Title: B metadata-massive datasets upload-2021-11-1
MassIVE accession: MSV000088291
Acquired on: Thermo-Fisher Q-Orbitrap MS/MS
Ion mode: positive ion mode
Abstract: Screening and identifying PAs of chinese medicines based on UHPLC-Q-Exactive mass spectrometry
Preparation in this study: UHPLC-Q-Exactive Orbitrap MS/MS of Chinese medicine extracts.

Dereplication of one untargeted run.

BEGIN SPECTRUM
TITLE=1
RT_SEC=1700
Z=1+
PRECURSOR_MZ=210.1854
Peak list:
55.055,13 C4H7+|60.045,12 C2H6NO+|67.055,26 C5H7+|69.070,6 C5H9+|70.065,7 C4H8N+|74.060,14 C3H8NO+|
79.054,29 C6H7+|81.071,100 C6H9+|85.065,14 C5H9O+|91.054,24 C7H7+|93.058,27 C6H7N+•|93.070,6 C7H9+|
95.086,34 C7H11+|105.070,23 C8H9+|107.086,30 C8H11+|109.944,7|136.113,10 C9H14N+|137.133,8 C10H17+|
178.160,7 C12H20N+|185.906,6|187.214,6|210.185,37 precursor
END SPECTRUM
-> Composition C13H24NO+; not identified further. (p = 0.99)

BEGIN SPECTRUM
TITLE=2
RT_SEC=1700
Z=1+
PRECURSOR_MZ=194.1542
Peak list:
53.039,6 C4H5+|58.066,40 C3H8N+|59.002,5|60.045,24 C2H6NO+|71.940,5|79.055,23 C6H7+|
89.060,47|89.065,8|91.055,39 C7H7+|93.070,82 C7H9+|95.049,8 C6H7O+|105.070,10 C8H9+|
105.143,5|107.050,100 C7H7O+|107.086,51 C8H11+|135.044,96|135.117,26 C10H15+|178.830,5|
194.154,34 precursor
END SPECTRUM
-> Composition C12H20NO+; not identified further. (p = 0.97)

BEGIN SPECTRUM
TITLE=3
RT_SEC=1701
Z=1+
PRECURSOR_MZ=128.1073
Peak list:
55.055,9 C4H7+|58.066,10 C3H8N+|60.045,41 C2H6NO+|69.071,57 C5H9+|70.066,7 C4H8N+|72.081,10 C4H10N+|
86.097,100 C5H12N+|88.076,7 C4H10NO+|128.108,75 precursor
END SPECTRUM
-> Composition C7H14NO+; not identified further. (p = 0.99).
Chance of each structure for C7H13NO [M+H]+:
  0.20 N-[(E)-pent-1-enyl]acetamide, CCCC=CNC(C)=O
  0.10 N-[(E)-pent-2-en-2-yl]acetamide, CCC=C(C)NC(C)=O
  0.70 something else

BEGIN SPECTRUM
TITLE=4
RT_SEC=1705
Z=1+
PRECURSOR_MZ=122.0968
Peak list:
53.039,5 C4H5+|65.039,1 C5H5+|66.047,1|79.055,17 C6H7+|80.050,3 C5H6N+|80.058,1|
81.071,5 C6H9+|93.058,2 C6H7N+•|94.066,1 C6H8N+|95.049,2|105.045,1|106.066,7 C7H8N+|
107.074,11 C7H9N+•|108.069,1|108.077,1|120.081,1|122.097,100 precursor
END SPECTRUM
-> C8H12N+; most likely C8H11N as [M+H]+. No structure assigned. (p = 0.96).
Chance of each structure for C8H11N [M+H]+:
  0.48 2,4,6-Trimethylpyridine, Cc1cc(C)nc(C)c1
  0.06 2,3,6-trimethylpyridine, Cc1ccc(C)c(C)n1
  0.46 something else

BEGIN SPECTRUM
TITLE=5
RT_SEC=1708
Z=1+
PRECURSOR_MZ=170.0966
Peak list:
55.055,9 C4H7+|65.039,13 C5H5+|66.047,6|72.045,14|83.086,2|89.071,2|
92.050,22 C6H6N+|93.058,100 C6H7N+•|94.061,2|152.063,3|168.081,2|170.096,32 precursor
END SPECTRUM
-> Composition C12H12N+; not identified further. (p = 1.00)

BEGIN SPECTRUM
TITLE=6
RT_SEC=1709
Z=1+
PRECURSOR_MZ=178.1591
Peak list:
79.055,10 C6H7+|81.070,8 C6H9+|82.991,8|88.022,35|91.055,29 C7H7+|91.858,10|
94.066,8 C6H8N+|105.070,45 C8H9+|107.073,10|108.081,73 C7H10N+|116.841,6|119.086,39 C9H11+|
120.080,11 C8H10N+|133.102,8 C10H13+|135.104,14 C9H13N+•|136.022,7|161.133,45 C12H17+|178.159,100 precursor
END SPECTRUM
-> C12H20N+; most likely C12H19N as [M+H]+. No structure assigned. (p = 0.96)

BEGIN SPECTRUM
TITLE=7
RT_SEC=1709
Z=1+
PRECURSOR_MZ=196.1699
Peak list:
53.039,4|55.055,4 C4H7+|60.045,27 C2H6NO+|67.055,7 C5H7+|69.070,4 C5H9+|70.066,44 C4H8N+|
72.938,3|79.055,18 C6H7+|81.071,100 C6H9+|89.060,14|91.055,4 C7H7+|93.070,6 C7H9+|
95.049,3|95.086,37 C7H11+|109.102,3|121.101,11 C9H13+|137.133,20 C10H17+|196.170,34 precursor
END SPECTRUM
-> Composition C12H22NO+; not identified further. (p = 1.00).
Chance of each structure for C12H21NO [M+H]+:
  0.07 N-[(2E)-3,7-dimethylocta-2,6-dienyl]acetamide, CC(=O)NCC=C(C)CCC=C(C)C
  0.05 N-(2,3,3-trimethyl-2-bicyclo[2.2.1]heptanyl)acetamide, CC(=O)NC1(C)C2CCC(C2)C1(C)C
  0.88 something else

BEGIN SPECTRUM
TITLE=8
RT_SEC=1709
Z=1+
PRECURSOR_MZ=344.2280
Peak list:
89.060,100 C4H9O2+ (*CCOCCO)|91.931,4|112.945,4|133.086,10 C6H13O3+ (*CCOCCOCCO)|306.273,5
END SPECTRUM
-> heptaethylene glycol, OCCOCCOCCOCCOCCOCCOCCO; C14H30O8, [M+NH4]+. No standard was run. Likely class: Organooxygen compounds. (p = 0.93).
Chance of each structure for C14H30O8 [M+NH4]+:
  0.93 heptaethylene glycol, OCCOCCOCCOCCOCCOCCOCCO
  0.07 something else
